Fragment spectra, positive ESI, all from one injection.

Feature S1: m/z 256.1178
up to 5%: 144.102 [C7H14NO2+], 113.023 [C5H5O3+]. 5 to 20%: 60.081 [C3H10N+]. over 20%: 256.118 [precursor], 197.045 [C9H9O5+ (C3H9N lost)], 85.028 [C4H5O2+].
What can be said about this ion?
Composition C12H18NO5+; not identified further. Confidence 0.99. It comes off at 188 s. Energy setting: 32.

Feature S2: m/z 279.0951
up to 5%: 261.086, 189.063 [C8H10N2NaO2+ (C3H6O3 lost)], 176.082, 155.031 [C5H8NaO4+], 149.023 [C8H5O3+], 113.021 [C3H6NaO3+], 84.044 [C4H6NO+], 70.065 [C4H8N+]. 5 to 20%: 147.053 [C6H8N2NaO+]. over 20%: 279.095 [precursor].
What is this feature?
Ion C11H16N2NaO5+, likely [M+Na]+ of C11H16N2O5; structure open. Confidence 0.97. It comes off at 178 s. Energy setting: 32.
Candidates for C11H16N2O5 [M+Na]+, with the chance of each: 1-(beta-Ribofuranosyl)-1,4-dihydronicotinamide, NC(=O)C1=CN(C2OC(CO)C(O)C2O)C=CC1 0.34; O=C(NC1OC(CO)C(O)C1O)C1C=NC=CC1 0.16; NC(=O)C1(C2OC(CO)C(O)C2O)C=CC=CN1 0.12; none of these 0.38

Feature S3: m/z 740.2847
5 to 20%: 369.141, 267.109 [C11H15N4O4+], 241.082 [C10H13N2O5+], 225.098 [C9H13N4O3+], 221.103 [C10H13N4O2+], 101.071 [C4H9N2O+], 84.044 [C4H6NO+]. over 20%: 740.285 [precursor], 243.109 [C9H15N4O4+], 110.071 [C5H8N3+].
Which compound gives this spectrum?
Ion C29H42N9O14+, likely [M+H]+ of C29H41N9O14; structure open. Likely class: Polypeptides. Confidence 0.93. It comes off at 180 s. Energy setting: 32.
Candidates for C29H41N9O14 [M+H]+, with the chance of each: NC(=O)CCC(NC(=O)C(CCC(=O)O)NC(=O)C1CCC(=O)N1)C(=O)NC(CCC(=O)O)C(=O)NC(Cc1cnc[nH]1)C(=O)NC(CO)C(=O)O (in silico) 0.15; none of these 0.85

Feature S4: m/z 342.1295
over 20%: 213.087 [C9H13N2O4+], 195.077 [C9H11N2O3+], 185.092 [C8H13N2O3+], 167.082 [C8H11N2O2+], 140.070 [C7H10NO2+], 130.050 [C5H8NO3+], 129.102 [C6H13N2O+], 110.071 [C5H8N3+], 102.055 [C4H8NO2+], 84.044 [C4H6NO+].
What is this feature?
Composition C14H20N3O7+; not identified further. Confidence 0.99. It comes off at 177 s. Energy setting: 32.

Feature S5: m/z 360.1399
5 to 20%: 213.087 [C9H13N2O4+], 195.076 [C9H11N2O3+], 167.082 [C8H11N2O2+], 74.060 [C3H8NO+]. over 20%: 185.092 [C8H13N2O3+], 148.061 [C5H10NO4+], 140.071 [C7H10NO2+], 130.050 [C5H8NO3+], 102.055 [C4H8NO2+], 84.044 [C4H6NO+].
Annotation?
Ion C14H22N3O8+, likely [M+H]+ of C14H21N3O8; structure open. Confidence 0.97. It comes off at 174 s. Energy setting: 32.
Candidates, with the chance of each: CC(O)C(NC(=O)C1CCC(=O)N1)C(=O)NC(CCC(=O)O)C(=O)O as [M+H]+ (in silico) 0.16; Glu-Thr-Glu, CC(O)C(NC(=O)C(N)CCC(=O)O)C(=O)NC(CCC(=O)O)C(=O)O as [M+H-H2O]+ 0.06; none of these 0.78

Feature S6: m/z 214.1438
up to 5%: 203.939, 201.922, 154.087 [C8H12NO2+ (C3H8O lost)], 112.075 [C6H10NO+], 108.081 [C7H10N+]. 5 to 20%: 183.912, 154.123 [C9H16NO+ (C2H4O2 lost)], 150.128 [C10H16N+ (CH2O2 + H2O lost)]. over 20%: 214.144 [precursor], 196.133 [C11H18NO2+ (H2O lost)].
What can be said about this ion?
Ion C11H20NO3+, likely [M+H]+ of C11H19NO3; structure open. Confidence 0.92. It comes off at 182 s. Energy setting: 32.

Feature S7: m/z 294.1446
5 to 20%: 277.118 [C14H17N2O4+ (NH3 lost)], 165.102 [C9H13N2O+], 144.081, 84.044 [C4H6NO+]. over 20%: 294.143 [precursor], 147.077 [C5H11N2O3+], 130.050 [C5H8NO3+], 120.081 [C8H10N+].
What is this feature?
Level 3: C14H19N3O4 | [M+H]+ | Phe-Gln or isomer | c1ccccc1CC(N)C(=O)NC(CCC(N)=O)C(=O)O. Compound class: Organic acids and derivatives / Carboxylic acids and derivatives. It comes off at 191 s. Energy setting: 32.

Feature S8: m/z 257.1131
5 to 20%: 195.113 [C10H15N2O2+ (CH2O3 lost)], 182.081 [C9H12NO3+ (C2H5NO2 lost)], 167.118 [C9H15N2O+ (C2H2O4 lost)], 165.055 [C9H9O3+ (C2H8N2O2 lost)], 110.097 [C7H12N+], 108.044 [C6H6NO+]. over 20%: 257.116 [precursor], 136.076 [C8H10NO+], 125.071 [C6H9N2O+], 110.071.
Best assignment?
Ion C11H17N2O5+, likely [M+H]+ of C11H16N2O5; structure open. Confidence 0.76. It comes off at 184 s. Energy setting: 32.
Candidates for C11H16N2O5 [M+H]+, with the chance of each: 1-(beta-Ribofuranosyl)-1,4-dihydronicotinamide, NC(=O)C1=CN(C2OC(CO)C(O)C2O)C=CC1 0.47; O=C(NC1OC(CO)C(O)C1O)C1C=NC=CC1 0.07; NC(=O)C1=CN(C2(O)COC(CO)C2O)C=CC1 0.04; NC(=O)C1(C2OC(CO)C(O)C2O)C=CC=NC1 0.03; none of these 0.39

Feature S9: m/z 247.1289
5 to 20%: 247.131 [precursor]. over 20%: 86.096 [C5H12N+].
Annotation?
Composition C10H19N2O5+; not identified further. Likely class: Carboxylic acids and derivatives. Confidence 0.95. It comes off at 178 s. Energy setting: 32.
Candidates for C10H18N2O5 [M+H]+, with the chance of each: Ile-Asp, CCC(C)C(N)C(=O)NC(CC(=O)O)C(=O)O 0.37; Leu-Asp, CC(C)CC(N)C(=O)NC(CC(=O)O)C(=O)O 0.14; none of these 0.49

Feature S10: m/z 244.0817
up to 5%: 142.050 [C6H8NO3+]. 5 to 20%: 229.930, 226.070 [C10H12NO5+ (H2O lost)], 147.113, 147.029 [C5H7O5+ (C5H7NO lost)], 129.102, 84.081 [C5H10N+]. over 20%: 244.078, 70.065 [C4H8N+].
Identity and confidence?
Composition C10H14NO6+; not identified further. This ion alone may not settle the call. Confidence 0.96. It comes off at 181 s. Energy setting: 32.

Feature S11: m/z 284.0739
up to 5%: 269.981, 266.069, 206.041, 194.042 [C7H9NNaO4+ (C3H6O3 lost)], 187.020, 169.011 [C5H6NaO5+], 92.047 [C4H7NNa+], 84.044 [C4H6NO+]. 5 to 20%: 224.053 [C8H11NNaO5+ (C2H4O2 lost)]. over 20%: 284.074 [precursor].
Identity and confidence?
Ion C10H15NNaO7+, likely [M+Na]+ of C10H15NO7; structure open. Likely class: Carboxylic acids and derivatives. Confidence 0.96. It comes off at 179 s. Energy setting: 32.
Candidates for C10H15NO7 [M+Na]+, with the chance of each: O=CC(O)C(O)C(O)C(=O)N1CCCC1C(=O)O (in silico) 0.06; COC(=O)C(O)C(O)C(=O)N1CCCC1C(=O)O (in silico) 0.04; none of these 0.90

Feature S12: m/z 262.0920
5 to 20%: 226.070 [C10H12NO5+ (2 H2O lost)], 203.093, 147.029 [C5H7O5+], 142.050 [C6H8NO3+], 116.071 [C5H10NO2+], 103.039 [C4H7O3+], 84.081 [C5H10N+]. over 20%: 244.082 [C10H14NO6+ (H2O lost)], 85.028 [C4H5O2+], 70.065 [C4H8N+].
Best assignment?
Ion C10H16NO7+, likely [M+H]+ of C10H15NO7; structure open. Likely class: Carboxylic acids and derivatives. Confidence 0.93. It comes off at 180 s. Energy setting: 32.
Candidates for C10H15NO7 [M+H]+, with the chance of each: O=CC(O)C(O)C(O)C(=O)N1CCCC1C(=O)O (in silico) 0.12; O=C(O)C1CCCN1C(=O)C1OC(O)C(O)C1O (in silico) 0.04; none of these 0.84

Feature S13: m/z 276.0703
up to 5%: 228.124, 212.127, 210.114, 200.130, 124.991, 86.096. 5 to 20%: 258.135, 230.139. over 20%: 276.071 [precursor], 246.060 [C8H9N5NaO3+ (CH2O lost)].
Best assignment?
Ion C9H11N5NaO4+, likely [M+Na]+ of C9H11N5O4; structure open. Likely class: Pteridines and derivatives. This ion alone may not settle the call. Confidence 0.91. It comes off at 172 s. Energy setting: 32.

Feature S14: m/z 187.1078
5 to 20%: 169.097 [C8H13N2O2+ (H2O lost)], 128.071 [C6H10NO2+ (C2H5NO lost)], 124.076 [C7H10NO+ (CH5NO2 lost)], 98.024 [C4H4NO2+ (C4H11NO lost)], 96.081 [C6H10N+ (C2H5NO3 lost)], 82.065 [C5H8N+]. over 20%: 187.108 [precursor], 142.086 [C7H12NO2+ (CH3NO lost)], 127.087 [C6H11N2O+ (C2H4O2 lost)], 72.081 [C4H10N+].
Which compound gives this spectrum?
Composition C8H15N2O3+; not identified further. Likely class: Carboxylic acids and derivatives. Confidence 0.99. It comes off at 183 s. Energy setting: 32.

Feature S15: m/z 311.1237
5 to 20%: 202.086 [C12H12NO2+], 153.067, 123.044, 102.055 [C4H8NO2+]. over 20%: 293.113 [C14H17N2O5+ (H2O lost)], 247.108 [C13H15N2O3+ (CH2O2 + H2O lost)], 182.081 [C9H12NO3+], 165.055 [C9H9O3+], 136.076 [C8H10NO+ tyrosine immonium], 84.044 [C4H6NO+].
Annotation?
Putatively alpha-Glutamyl-Tyrosine (C14H18N2O6, [M+H]+): NC(CCC(=O)O)C(O)=NC(Cc1ccc(O)cc1)C(=O)O. Compound class: Organic acids and derivatives > Carboxylic acids and derivatives. It comes off at 181 s. Energy setting: 32.

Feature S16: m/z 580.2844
5 to 20%: 552.288 [C23H38N9O7+ (CO lost)], 469.253, 290.165 [C19H20N3+], 138.067 [C6H8N3O+]. over 20%: 580.285 [precursor], 562.275 [C24H36N9O7+ (H2O lost)], 251.150, 223.155 [C11H19N4O+], 178.134 [C10H16N3+], 110.071 [C5H8N3+].
Best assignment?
Ion C24H38N9O8+, likely [M+H]+ of C24H37N9O8; structure open. Likely class: Carboxylic acids and derivatives. Confidence 0.95. It comes off at 170 s. Energy setting: 32.

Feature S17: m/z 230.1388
up to 5%: 69.034 [C4H5O+]. 5 to 20%: 184.108, 70.065 [C4H8N+], 60.081 [C3H10N+]. over 20%: 230.140 [precursor], 171.065 [C8H11O4+ (C3H9N lost)], 85.028 [C4H5O2+].
What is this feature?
CAR 4:1, C11H19NO4, [M+H]+; acylcarnitine by its class-specific fragments. It comes off at 172 s. Energy setting: 32.

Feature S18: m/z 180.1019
up to 5%: 165.977, 147.965, 134.097 [C9H12N+ (CH2O2 lost)], 105.034 [C7H5O+ (C3H9NO lost)], 103.939, 84.960, 70.942. 5 to 20%: 135.068 [C8H9NO+•], 108.081 [C7H10N+ (C3H4O2 lost)]. over 20%: 180.102 [precursor].
Annotation?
Composition C10H14NO2+; not identified further. Confidence 1.00. It comes off at 186 s. Energy setting: 32.

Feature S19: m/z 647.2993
5 to 20%: 416.177, 241.130 [C10H17N4O3+], 239.150 [C11H19N4O2+], 115.087 [C5H11N2O+], 112.087 [C5H10N3+], 72.081 [C4H10N+], 70.065 [C4H8N+]. over 20%: 647.300 [precursor], 532.273 [C21H38N7O9+], 187.108 [C8H15N2O3+].
Annotation?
Ion C25H43N8O12+, likely [M+H]+ of C25H42N8O12; structure open. Likely class: Polypeptides. Confidence 0.99. It comes off at 183 s. Energy setting: 32.
Candidates for C25H42N8O12 [M+H]+, with the chance of each: CC(C)C(NC(=O)C(N)CC(=O)O)C(=O)NC(CCCNC(=N)N)C(=O)NC(CCC(=O)O)C(=O)NC(CCC(=O)O)C(=O)O (in silico) 0.20; none of these 0.80

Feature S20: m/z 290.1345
over 20%: 290.132 [precursor], 226.119 [C10H16N3O3+ (CH2O2 + H2O lost)], 175.108 [C7H15N2O3+], 173.055 [C6H9N2O4+], 145.061 [C5H9N2O3+], 129.103 [C6H13N2O+], 127.050 [C5H7N2O2+], 118.086 [C5H12NO2+], 72.081 [C4H10N+], 70.029 [C3H4NO+].
Identity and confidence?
Ion C11H20N3O6+, likely [M+H]+ of C11H19N3O6; structure open. Confidence 0.99. It comes off at 177 s. Energy setting: 32.
Candidates for C11H19N3O6 [M+H]+, with the chance of each: Asp-Gly-Val, CC(C)C(NC(=O)CNC(=O)C(N)CC(=O)O)C(=O)O 0.14; CC(C)C(NC(=O)CNC(=O)CC(N)C(=O)O)C(=O)O (in silico) 0.04; none of these 0.82

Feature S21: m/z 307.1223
5 to 20%: 307.118, 293.036, 271.104, 110.072 [C5H8N3+], 84.044 [C4H6NO+]. over 20%: 164.082 [C8H10N3O+], 144.048 [C6H10NOS+], 122.071 [C6H8N3+], 86.097 [C5H12N+].
Annotation?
Ion C14H19N4O2S+, likely [M]+ of C14H19N4O2S; structure open. Likely class: Diazines. Confidence 0.94. It comes off at 186 s. Energy setting: 32.
Candidates for C14H19N4O2S [M]+, with the chance of each: CC(=O)Nc1nc(C)ncc1C[n+]1csc(CCO)c1C (in silico) 0.20; CC(=O)OCCc1sc[n+](Cc2cnc(C)nc2N)c1C 0.09; CC(=O)Nc1ccc(C[n+]2csc(CCO)c2C)c(N)n1 0.03; none of these 0.68

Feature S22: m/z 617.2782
5 to 20%: 276.155 [C11H22N3O5+], 258.145 [C11H20N3O4+], 195.077 [C9H11N2O3+], 130.086 [C6H12NO2+], 84.044 [C4H6NO+]. over 20%: 617.278 [precursor], 147.113 [C6H15N2O2+], 129.102 [C6H13N2O+], 102.055 [C4H8NO2+], 84.081 [C5H10N+].
What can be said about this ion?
Ion C25H41N6O12+, likely [M+H]+ of C25H40N6O12; structure open. Confidence 0.92. It comes off at 176 s. Energy setting: 32.
Candidates for C25H40N6O12 [M+H]+, with the chance of each: CC(O)C(NC(=O)C1CCC(=O)N1)C(=O)NC(CCC(=O)O)C(=O)NC(CCC(=O)O)C(=O)NC(CCCCN)C(=O)O (in silico) 0.21; none of these 0.79

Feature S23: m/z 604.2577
5 to 20%: 604.260 [precursor], 430.192, 213.124 [C10H17N2O3+], 187.071 [C7H11N2O4+]. over 20%: 458.188 [C18H28N5O9+], 418.193, 246.145 [C10H20N3O4+], 147.077 [C5H11N2O3+], 130.050 [C5H8NO3+], 72.081 [C4H10N+].
What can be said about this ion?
Ion C23H38N7O12+, likely [M+H]+ of C23H37N7O12; structure open. Likely class: Polypeptides. Confidence 0.97. It comes off at 191 s. Energy setting: 32.

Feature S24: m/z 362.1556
over 20%: 245.077 [C9H13N2O6+], 233.113 [C9H17N2O5+], 215.103 [C9H15N2O4+], 198.077 [C9H12NO4+], 187.108 [C8H15N2O3+], 152.071 [C8H10NO2+], 130.050 [C5H8NO3+], 118.086 [C5H12NO2+], 88.039 [C3H6NO2+], 84.045 [C4H6NO+].
Annotation?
Ion C14H24N3O8+, likely [M+H]+ of C14H23N3O8; structure open. Likely class: Carboxylic acids and derivatives. Confidence 1.00. It comes off at 188 s. Energy setting: 32.
Candidates for C14H23N3O8 [M+H]+, with the chance of each: CC(C)C(NC(=O)C(CC(=O)O)NC(=O)CCC(N)C(=O)O)C(=O)O (in silico) 0.11; none of these 0.89

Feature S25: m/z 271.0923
5 to 20%: 271.091 [precursor], 140.034, 133.050 [C5H9O4+], 122.024 [C6H4NO2+]. over 20%: 139.050 [C6H7N2O2+].
Annotation?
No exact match. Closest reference: 5-Methyluridine, Cc1cn(C2OC(CO)C(O)C2O)c(=O)[nH]c1=O ([M+H]+ 259.0925), shifted by +12.0000 (+C). So [M+H]+ of C11H14N2O6. The formula is firmer than the structure. It comes off at 186 s. Energy setting: 32.

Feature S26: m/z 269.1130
5 to 20%: 193.134, 140.071, 100.076, 84.081, 70.065. over 20%: 223.108 [C11H15N2O3+ (CH2O2 lost)], 182.081 [C9H12NO3+ (C3H5NO2 lost)], 165.055 [C9H9O3+], 136.076 [C8H10NO+], 60.045 [C2H6NO+].
Which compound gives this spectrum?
Level 3: C12H16N2O5 | [M+H]+ | Ser-Tyr or isomer | NC(CO)C(=O)NC(Cc1ccc(O)cc1)C(=O)O. Compound class: Carboxylic acids and derivatives. It comes off at 182 s. Energy setting: 32.

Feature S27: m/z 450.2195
5 to 20%: 450.220 [precursor], 288.155 [C12H22N3O5+], 187.107 [C8H15N2O3+], 163.072 [C5H11N2O4+], 161.092 [C6H13N2O3+], 159.114 [C7H15N2O2+]. over 20%: 270.145 [C12H20N3O4+], 189.087 [C7H13N2O4+], 171.077 [C7H11N2O3+], 72.081 [C4H10N+].
Identity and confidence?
Ion C17H32N5O9+, likely [M+H]+ of C17H31N5O9; structure open. Likely class: Polypeptides. Confidence 1.00. It comes off at 175 s. Energy setting: 32.

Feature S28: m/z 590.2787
over 20%: 590.280 [precursor], 572.267 [C23H38N7O10+ (H2O lost)], 426.197, 355.125, 354.141 [C14H20N5O6+], 244.092 [C9H14N3O5+], 227.066 [C9H11N2O5+], 226.082 [C9H12N3O4+], 181.061 [C8H9N2O3+], 84.044 [C4H6NO+].
What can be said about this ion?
Ion C23H40N7O11+, likely [M+H]+ of C23H39N7O11; structure open. Confidence 0.98. It comes off at 189 s. Energy setting: 32.
Candidates for C23H39N7O11 [M+H]+, with the chance of each: CC(C)C(NC(=O)C(CCC(N)=O)NC(=O)C(CC(=O)O)NC(=O)C(N)CCC(N)=O)C(=O)NC(C(=O)O)C(C)O (in silico) 0.12; none of these 0.88

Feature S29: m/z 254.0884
5 to 20%: 224.078 [C8H10N5O3+ (CH2O lost)], 208.083 [C8H10N5O2+ (CH2O2 lost)], 190.073 [C8H8N5O+ (CH2O2 + H2O lost)], 178.073 [C7H8N5O+ (C2H4O3 lost)]. over 20%: 254.088 [precursor], 236.078 [C9H10N5O3+ (H2O lost)], 210.062 [C7H8N5O3+ (C2H4O lost)], 192.052 [C7H6N5O2+ (C2H6O2 lost)], 165.064 [C6H7N5O+•], 164.057 [C6H6N5O+ (C3H6O3 lost)].
What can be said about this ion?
Ion C9H12N5O4+, likely [M+H]+ of C9H11N5O4; structure open. Likely class: Pteridines and derivatives. Confidence 0.97. It comes off at 172 s. Energy setting: 32.
Candidates for C9H11N5O4 [M+H]+, with the chance of each: Hydroxysepiapterin, Nc1nc(=O)c2c([nH]1)NCC(C(=O)C(O)CO)=N2 0.36; 2-amino-6-(1,1,2-trihydroxypropyl)-3H-pteridin-4-one, CC(O)C(O)(O)c1cnc2nc(N)[nH]c(=O)c2n1 0.03; none of these 0.61

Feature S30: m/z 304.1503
5 to 20%: 187.074 [C10H9N3O+•], 136.077 [C8H10NO+]. over 20%: 215.102, 205.084, 187.108 [C8H15N2O3+], 169.098 [C8H13N2O2+], 129.103 [C6H13N2O+], 84.080 [C5H10N+], 84.045 [C4H6NO+], 72.081 [C4H10N+].
What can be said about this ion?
Ion C12H22N3O6+, likely [M+H]+ of C12H21N3O6; structure open. Likely class: Polypeptides. Confidence 0.99. It comes off at 172 s. Energy setting: 32.
Candidates for C12H21N3O6 [M+H]+, with the chance of each: Val-Asp-Ala, CC(NC(=O)C(CC(=O)O)NC(=O)C(N)C(C)C)C(=O)O 0.19; Val-Gly-Glu, CC(C)C(N)C(=O)NCC(=O)NC(CCC(=O)O)C(=O)O 0.07; none of these 0.74

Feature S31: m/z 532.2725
5 to 20%: 416.179, 403.231 [C16H31N6O6+], 259.093 [C10H15N2O6+], 256.177 [C11H22N5O2+], 241.131 [C12H19NO4+•], 115.086 [C5H11N2O+], 72.081 [C4H10N+], 70.065 [C4H8N+]. over 20%: 532.273 [precursor], 239.151 [C11H19N4O2+].
Which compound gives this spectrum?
Ion C21H38N7O9+, likely [M+H]+ of C21H37N7O9; structure open. Likely class: Polypeptides. Confidence 1.00. It comes off at 185 s. Energy setting: 32.
Candidates for C21H37N7O9 [M+H]+, with the chance of each: CC(C)C(N)C(=O)NC(CCCNC(=N)N)C(=O)NC(CCC(=O)O)C(=O)NC(CCC(=O)O)C(=O)O (in silico) 0.13; none of these 0.87

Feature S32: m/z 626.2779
5 to 20%: 511.252, 348.189, 251.103 [C12H15N2O4+], 243.145 [C10H19N4O3+], 234.146 [C9H20N3O4+], 84.081 [C5H10N+]. over 20%: 626.279 [precursor], 186.124 [C8H16N3O2+], 136.076 [C8H10NO+], 129.102 [C6H13N2O+].
What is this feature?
Formula C32H37F2N5O6 ([M+H]+), rings plus double bonds: 16. No structure assigned. It comes off at 173 s. Energy setting: 32.

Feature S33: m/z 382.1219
up to 5%: 364.111 [C14H19N3NaO7+ (H2O lost)], 338.094, 336.115, 110.071 [C5H8N3+], 70.065 [C4H8N+]. 5 to 20%: 253.080 [C9H14N2NaO5+], 235.069 [C9H12N2NaO4+], 170.042 [C5H9NNaO4+], 152.032 [C5H7NNaO3+]. over 20%: 382.122 [precursor].
What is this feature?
Ion C14H21N3NaO8+, likely [M+Na]+ of C14H21N3O8; structure open. Confidence 0.98. It comes off at 175 s. Energy setting: 32.
Candidates for C14H21N3O8 [M+Na]+, with the chance of each: CC(O)C(NC(=O)C1CCC(=O)N1)C(=O)NC(CCC(=O)O)C(=O)O (in silico) 0.15; CC=C(NC(=O)C(NC=O)C(C)O)C(=O)NC(CCC(=O)O)C(=O)O (in silico) 0.03; none of these 0.82

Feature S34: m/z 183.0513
up to 5%: 152.009, 98.035 [C3H4N3O+ (C3H3NO2 lost)]. 5 to 20%: 126.030 [C4H4N3O2+ (C2H3NO lost)]. over 20%: 183.051 [precursor], 155.056 [C5H7N4O2+ (CO lost)].
Annotation?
Ion C6H7N4O3+, likely [M+H]+ of C6H6N4O3; structure open. Likely class: Imidazopyrimidines. Confidence 0.99. It comes off at 187 s. Energy setting: 32.
Candidates for C6H6N4O3 [M+H]+, with the chance of each: 1-methyluric acid, Cn1c(=O)[nH]c2[nH]c(=O)[nH]c2c1=O 0.37; 3-methyl-4,9-dihydropurine-2,6,8-trione, CN1C(=O)NC(=O)C2=NC(=O)NC21 0.28; CN1C(=O)NC(=N)C(=NC=O)C1=O 0.17; 2-methoxy-7,9-dihydro-1H-purine-6,8-dione, COc1nc2[nH]c(=O)[nH]c2c(=O)[nH]1 0.08; none of these 0.10

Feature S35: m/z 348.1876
5 to 20%: 243.145 [C10H19N4O3+], 234.145 [C9H20N3O4+], 186.124 [C8H16N3O2+], 110.072 [C5H8N3+], 84.044 [C4H6NO+]. over 20%: 348.187 [precursor], 129.102 [C6H13N2O+], 84.081 [C5H10N+].
Identity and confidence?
Ion C13H26N5O6+, likely [M+H]+ of C13H25N5O6; structure open. Confidence 0.93. It comes off at 174 s. Energy setting: 32.
Candidates for C13H25N5O6 [M+H]+, with the chance of each: NCCCCC(N)C(=O)NCC(=O)NCC(=O)NC(CO)C(=O)O (in silico) 0.18; none of these 0.82

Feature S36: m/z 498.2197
5 to 20%: 216.100, 120.066 [C4H10NO3+]. over 20%: 361.151 [C17H21N4O5+], 248.124 [C9H18N3O5+], 231.097 [C9H15N2O5+], 230.114 [C9H16N3O4+], 213.087 [C9H13N2O4+], 136.076 [C8H10NO+], 101.071 [C4H9N2O+], 84.044 [C4H6NO+].
Annotation?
Ion C21H32N5O9+, likely [M+H]+ of C21H31N5O9; structure open. Likely class: Polypeptides. Confidence 1.00. It comes off at 179 s. Energy setting: 32.
Candidates for C21H31N5O9 [M+H]+, with the chance of each: CC(O)C(NC(=O)C(CCC(N)=O)NC(=O)C(CO)NC(=O)C(N)Cc1ccc(O)cc1)C(=O)O (in silico) 0.18; none of these 0.82

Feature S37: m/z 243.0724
up to 5%: 197.067 [C7H9N4O3+ (CH2O2 lost)]. 5 to 20%: 243.072 [precursor]. over 20%: 128.046 [C4H6N3O2+], 110.035 [C4H4N3O+].
Which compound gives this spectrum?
Composition C8H11N4O5+; not identified further. Likely class: Carboxylic acids and derivatives. Confidence 1.00. It comes off at 177 s. Energy setting: 32.

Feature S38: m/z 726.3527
5 to 20%: 476.213, 290.162 [C14H20N5O2+], 257.123, 138.066 [C6H8N3O+], 86.096 [C5H12N+]. over 20%: 726.355 [precursor], 251.150 [C12H19N4O2+], 223.156 [C11H19N4O+], 178.134 [C10H16N3+], 110.071 [C5H8N3+].
Best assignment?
Ion C29H48N11O11+, likely [M+H]+ of C29H47N11O11; structure open. Likely class: Polypeptides. Confidence 0.99. It comes off at 170 s. Energy setting: 32.
Candidates for C29H47N11O11 [M+H]+, with the chance of each: CC(C)CC(NC(=O)C(N)Cc1cnc[nH]1)C(=O)NCC(=O)NCC(=O)NC(CO)C(=O)NC(CCC(N)=O)C(=O)NC(CCC(N)=O)C(=O)O (in silico) 0.11; none of these 0.89

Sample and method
Species: Homo sapiens
Instrument: Thermo Q Exactive HF-X Orbitrap
Material: seminal plasma
Clinical group: normal semen quality
Birth outcome: Live birth
Sample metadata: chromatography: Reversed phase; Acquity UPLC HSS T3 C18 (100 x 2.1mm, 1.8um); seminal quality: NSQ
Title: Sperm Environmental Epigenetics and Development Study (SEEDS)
